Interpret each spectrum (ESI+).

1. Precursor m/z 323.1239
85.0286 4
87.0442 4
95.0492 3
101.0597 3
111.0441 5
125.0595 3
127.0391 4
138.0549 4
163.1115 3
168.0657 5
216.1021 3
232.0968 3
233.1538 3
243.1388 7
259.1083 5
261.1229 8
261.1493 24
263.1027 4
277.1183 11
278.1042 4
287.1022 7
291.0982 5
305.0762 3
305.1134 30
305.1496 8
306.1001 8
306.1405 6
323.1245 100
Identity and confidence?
Peaks explained: 305.1134 C15H17N2O5+, 287.1022 C15H15N2O4+, 277.1183 C14H17N2O4+, 261.1229 C14H17N2O3+. Composition C15H19N2O6+; not identified further. Estimated probability 0.99. Eluted at 1.7 min.

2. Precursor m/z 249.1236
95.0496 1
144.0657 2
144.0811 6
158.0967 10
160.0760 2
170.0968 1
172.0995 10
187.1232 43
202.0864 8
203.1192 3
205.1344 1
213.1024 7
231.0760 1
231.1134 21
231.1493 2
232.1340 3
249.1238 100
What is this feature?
Assigned ions: 231.1134 C13H15N2O2+, 187.1232 C12H15N2+. Composition C13H17N2O3+; not identified further. Estimated probability 1.00. Eluted at 1.5 min.

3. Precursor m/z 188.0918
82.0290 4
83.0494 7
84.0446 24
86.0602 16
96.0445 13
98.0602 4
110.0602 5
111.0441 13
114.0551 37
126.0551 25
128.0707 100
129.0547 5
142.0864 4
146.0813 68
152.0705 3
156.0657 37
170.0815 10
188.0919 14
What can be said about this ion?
Composition C8H14NO4+; not identified further. Estimated probability 1.00. Eluted at 1.6 min.

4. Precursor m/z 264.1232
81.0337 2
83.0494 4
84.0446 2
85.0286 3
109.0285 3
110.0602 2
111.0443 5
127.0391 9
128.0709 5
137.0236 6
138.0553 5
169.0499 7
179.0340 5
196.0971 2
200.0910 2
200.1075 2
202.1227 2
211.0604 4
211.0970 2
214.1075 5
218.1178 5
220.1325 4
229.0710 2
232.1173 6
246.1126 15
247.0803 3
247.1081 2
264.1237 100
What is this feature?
Main product ions: 246.1126 C14H16NO3+, 169.0499 C8H9O4+, 127.0391 C6H7O3+. Composition C14H18NO4+; not identified further. Estimated probability 0.99. Eluted at 1.6 min.

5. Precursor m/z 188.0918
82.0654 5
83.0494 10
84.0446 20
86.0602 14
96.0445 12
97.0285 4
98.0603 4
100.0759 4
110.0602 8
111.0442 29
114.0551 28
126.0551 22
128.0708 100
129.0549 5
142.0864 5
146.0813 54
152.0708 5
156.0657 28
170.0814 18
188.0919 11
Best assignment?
Fragment formulas: 156.0657 C7H10NO3+, 146.0813 C6H12NO3+, 128.0708 C6H10NO2+, 111.0442 C6H7O2+. Composition C8H14NO4+; not identified further. Class: Organooxygen compounds. May be an in-source fragment. Estimated probability 1.00. Eluted at 1.5 min.

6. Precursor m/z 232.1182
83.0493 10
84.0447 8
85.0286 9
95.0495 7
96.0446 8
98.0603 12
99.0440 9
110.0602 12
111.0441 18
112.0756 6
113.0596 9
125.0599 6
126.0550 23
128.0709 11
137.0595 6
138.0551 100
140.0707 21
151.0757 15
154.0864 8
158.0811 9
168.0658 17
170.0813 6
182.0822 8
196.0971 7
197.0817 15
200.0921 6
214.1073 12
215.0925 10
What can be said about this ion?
Peaks explained: 140.0707 C7H10NO2+, 138.0551 C7H8NO2+, 126.0550 C6H8NO2+. Composition C10H18NO5+; not identified further. Estimated probability 1.00. Eluted at 1.6 min.

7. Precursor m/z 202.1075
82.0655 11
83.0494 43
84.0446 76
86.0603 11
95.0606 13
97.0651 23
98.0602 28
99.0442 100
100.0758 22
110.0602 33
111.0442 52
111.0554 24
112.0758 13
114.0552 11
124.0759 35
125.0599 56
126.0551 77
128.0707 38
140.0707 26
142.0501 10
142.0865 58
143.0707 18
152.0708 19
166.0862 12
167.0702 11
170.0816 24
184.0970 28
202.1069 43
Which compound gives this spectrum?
Peaks explained: 126.0551 C6H8NO2+, 99.0442 C5H7O2+, 84.0446 C4H6NO+. Composition C9H16NO4+; not identified further. May be an in-source fragment. Estimated probability 1.00. Eluted at 1.5 min.

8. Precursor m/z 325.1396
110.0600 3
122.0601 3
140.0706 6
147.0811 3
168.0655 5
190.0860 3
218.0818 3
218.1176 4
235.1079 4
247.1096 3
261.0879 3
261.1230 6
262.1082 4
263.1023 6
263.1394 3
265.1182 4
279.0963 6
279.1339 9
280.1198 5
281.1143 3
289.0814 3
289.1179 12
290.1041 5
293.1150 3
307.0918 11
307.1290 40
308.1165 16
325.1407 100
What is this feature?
Fragment formulas: 307.1290 C15H19N2O5+, 289.1179 C15H17N2O4+, 279.1339 C14H19N2O4+, 261.1230 C14H17N2O3+. Composition C15H21N2O6+; not identified further. Estimated probability 0.99. Eluted at 1.6 min.

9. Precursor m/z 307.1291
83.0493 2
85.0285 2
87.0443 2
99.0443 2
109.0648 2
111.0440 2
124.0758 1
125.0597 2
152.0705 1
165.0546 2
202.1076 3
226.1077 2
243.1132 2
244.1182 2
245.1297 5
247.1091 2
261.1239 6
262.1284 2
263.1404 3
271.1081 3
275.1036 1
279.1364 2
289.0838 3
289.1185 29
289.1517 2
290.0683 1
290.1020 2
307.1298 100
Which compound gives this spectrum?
Main product ions: 289.1185 C15H17N2O4+, 261.1239 C14H17N2O3+. Composition C15H19N2O5+; not identified further. Estimated probability 1.00. Eluted at 1.6 min.

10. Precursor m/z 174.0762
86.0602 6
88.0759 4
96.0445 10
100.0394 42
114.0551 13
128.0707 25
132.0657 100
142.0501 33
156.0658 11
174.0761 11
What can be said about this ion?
Likely formula C7H11NO4 ([M+H]+, ion C7H12NO4+). Estimated probability 0.90. Eluted at 1.6 min.

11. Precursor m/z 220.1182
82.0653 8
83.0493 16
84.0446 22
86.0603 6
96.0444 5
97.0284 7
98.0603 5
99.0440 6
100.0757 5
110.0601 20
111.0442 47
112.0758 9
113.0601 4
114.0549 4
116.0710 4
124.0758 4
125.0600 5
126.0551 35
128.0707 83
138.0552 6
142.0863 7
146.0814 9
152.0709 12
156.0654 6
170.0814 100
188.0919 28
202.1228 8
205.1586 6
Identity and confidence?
Peaks explained: 188.0919 C8H14NO4+, 170.0814 C8H12NO3+, 128.0707 C6H10NO2+, 126.0551 C6H8NO2+, 111.0442 C6H7O2+, 84.0446 C4H6NO+. Likely formula C9H17NO5 ([M+H]+, ion C9H18NO5+). Estimated probability 0.99. Eluted at 1.4 min.

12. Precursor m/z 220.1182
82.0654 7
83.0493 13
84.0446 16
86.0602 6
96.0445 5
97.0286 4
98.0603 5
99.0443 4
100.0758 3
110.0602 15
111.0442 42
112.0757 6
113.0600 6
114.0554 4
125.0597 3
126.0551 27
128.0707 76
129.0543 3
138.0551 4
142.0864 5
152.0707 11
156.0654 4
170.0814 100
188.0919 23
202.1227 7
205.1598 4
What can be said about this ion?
Fragment formulas: 170.0814 C8H12NO3+, 128.0707 C6H10NO2+, 126.0551 C6H8NO2+, 111.0442 C6H7O2+. Composition C9H18NO5+; not identified further. Estimated probability 1.00. Eluted at 1.5 min.

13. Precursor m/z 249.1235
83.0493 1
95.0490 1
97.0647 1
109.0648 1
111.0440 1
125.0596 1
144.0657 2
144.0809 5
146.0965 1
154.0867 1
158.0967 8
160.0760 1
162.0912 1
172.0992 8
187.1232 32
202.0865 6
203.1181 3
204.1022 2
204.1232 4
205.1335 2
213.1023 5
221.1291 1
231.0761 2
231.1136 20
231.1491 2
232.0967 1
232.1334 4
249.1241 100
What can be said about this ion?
Main product ions: 231.1136 C13H15N2O2+, 187.1232 C12H15N2+. Composition C13H17N2O3+; not identified further. Estimated probability 1.00. Eluted at 1.5 min.

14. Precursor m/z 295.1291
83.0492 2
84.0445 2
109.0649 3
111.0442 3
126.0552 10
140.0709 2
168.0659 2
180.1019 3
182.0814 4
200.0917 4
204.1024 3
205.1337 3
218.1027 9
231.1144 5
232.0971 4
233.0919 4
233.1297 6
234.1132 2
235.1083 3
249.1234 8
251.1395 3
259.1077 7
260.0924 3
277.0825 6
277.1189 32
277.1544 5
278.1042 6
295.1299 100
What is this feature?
Composition C14H19N2O5+; not identified further. Estimated probability 1.00. Eluted at 1.6 min.

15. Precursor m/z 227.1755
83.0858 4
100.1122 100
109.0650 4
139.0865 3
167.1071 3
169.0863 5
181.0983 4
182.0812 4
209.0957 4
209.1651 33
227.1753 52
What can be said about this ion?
Fragments: 209.1651 C12H21N2O+, 109.0650 C7H9O+, 100.1122 C6H14N+, 83.0858 C6H11+. Composition C12H23N2O2+; not identified further. Estimated probability 1.00. Eluted at 1.4 min.

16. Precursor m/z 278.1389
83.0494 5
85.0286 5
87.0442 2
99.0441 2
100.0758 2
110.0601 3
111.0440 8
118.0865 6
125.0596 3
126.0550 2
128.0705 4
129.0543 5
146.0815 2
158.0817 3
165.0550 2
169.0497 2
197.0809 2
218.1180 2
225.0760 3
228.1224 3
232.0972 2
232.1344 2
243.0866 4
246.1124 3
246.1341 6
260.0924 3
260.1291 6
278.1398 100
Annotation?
Fragment formulas: 260.1291 C15H18NO3+, 129.0543 C6H9O3+, 118.0865 C5H12NO2+, 111.0440 C6H7O2+. Composition C15H20NO4+; not identified further. Estimated probability 0.99. Eluted at 1.7 min.

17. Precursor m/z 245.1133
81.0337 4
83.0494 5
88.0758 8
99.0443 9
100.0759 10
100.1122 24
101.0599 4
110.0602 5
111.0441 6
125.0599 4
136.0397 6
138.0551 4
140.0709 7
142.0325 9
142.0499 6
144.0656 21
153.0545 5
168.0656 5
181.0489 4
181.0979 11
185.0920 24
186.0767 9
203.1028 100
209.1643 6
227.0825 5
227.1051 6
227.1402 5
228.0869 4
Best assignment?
Peaks explained: 203.1028 C8H15N2O4+, 185.0920 C8H13N2O3+, 100.1122 C6H14N+. Composition C10H17N2O5+; not identified further. Estimated probability 1.00. Eluted at 1.6 min.

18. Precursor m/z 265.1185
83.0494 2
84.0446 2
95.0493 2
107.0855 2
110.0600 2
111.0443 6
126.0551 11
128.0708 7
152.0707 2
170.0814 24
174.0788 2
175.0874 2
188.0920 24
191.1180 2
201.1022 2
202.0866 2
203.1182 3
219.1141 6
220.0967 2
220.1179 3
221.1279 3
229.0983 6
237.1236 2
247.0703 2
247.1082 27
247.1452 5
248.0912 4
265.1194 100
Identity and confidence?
Assigned ions: 247.1082 C13H15N2O3+, 188.0920 C8H14NO4+, 170.0814 C8H12NO3+, 126.0551 C6H8NO2+. Composition C13H17N2O4+; not identified further. Estimated probability 1.00. Eluted at 1.6 min.

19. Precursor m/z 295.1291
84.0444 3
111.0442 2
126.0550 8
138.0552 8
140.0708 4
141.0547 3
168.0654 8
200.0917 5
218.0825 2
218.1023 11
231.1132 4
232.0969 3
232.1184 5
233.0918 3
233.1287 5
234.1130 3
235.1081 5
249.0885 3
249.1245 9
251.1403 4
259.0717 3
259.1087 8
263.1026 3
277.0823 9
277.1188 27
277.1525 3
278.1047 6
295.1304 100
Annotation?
Assigned ions: 277.1188 C14H17N2O4+, 249.1245 C13H17N2O3+, 218.1023 C9H16NO5+, 168.0654 C8H10NO3+. Composition C14H19N2O5+; not identified further. Estimated probability 1.00. Eluted at 1.4 min.

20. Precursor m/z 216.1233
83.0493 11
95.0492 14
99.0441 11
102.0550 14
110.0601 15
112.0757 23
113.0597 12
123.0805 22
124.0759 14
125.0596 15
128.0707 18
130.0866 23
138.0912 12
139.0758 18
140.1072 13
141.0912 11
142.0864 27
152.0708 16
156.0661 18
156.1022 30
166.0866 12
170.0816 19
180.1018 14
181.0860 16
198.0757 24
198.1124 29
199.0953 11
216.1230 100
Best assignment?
Fragment formulas: 198.1124 C10H16NO3+, 156.1022 C8H14NO2+. Composition C10H18NO4+; not identified further. Estimated probability 1.00. Eluted at 1.5 min.

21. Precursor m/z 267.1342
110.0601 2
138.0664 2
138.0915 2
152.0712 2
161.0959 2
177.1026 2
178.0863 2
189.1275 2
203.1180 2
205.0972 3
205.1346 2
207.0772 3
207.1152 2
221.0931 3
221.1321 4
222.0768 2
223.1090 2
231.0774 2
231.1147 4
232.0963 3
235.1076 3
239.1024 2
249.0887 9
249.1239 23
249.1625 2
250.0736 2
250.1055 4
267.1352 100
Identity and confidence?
Fragments: 249.1239 C13H17N2O3+, 232.0963 C13H14NO3+, 221.0931 C11H13N2O3+, 205.0972 C11H13N2O2+. Composition C13H19N2O4+; not identified further. Estimated probability 0.97. Eluted at 1.5 min.

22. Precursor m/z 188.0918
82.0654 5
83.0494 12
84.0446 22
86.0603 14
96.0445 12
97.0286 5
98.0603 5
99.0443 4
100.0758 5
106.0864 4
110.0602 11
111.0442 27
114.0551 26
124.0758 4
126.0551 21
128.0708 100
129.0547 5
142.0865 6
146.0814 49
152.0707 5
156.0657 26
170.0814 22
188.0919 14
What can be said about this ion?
Fragments: 156.0657 C7H10NO3+, 146.0814 C6H12NO3+, 128.0708 C6H10NO2+, 111.0442 C6H7O2+. Composition C8H14NO4+; not identified further. May be an in-source fragment. Estimated probability 1.00. Eluted at 1.4 min.

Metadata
Source given for the study: Ocean Environmental Samples
Mass spectrometer: Q Exactive
Method: Q Exactive
Data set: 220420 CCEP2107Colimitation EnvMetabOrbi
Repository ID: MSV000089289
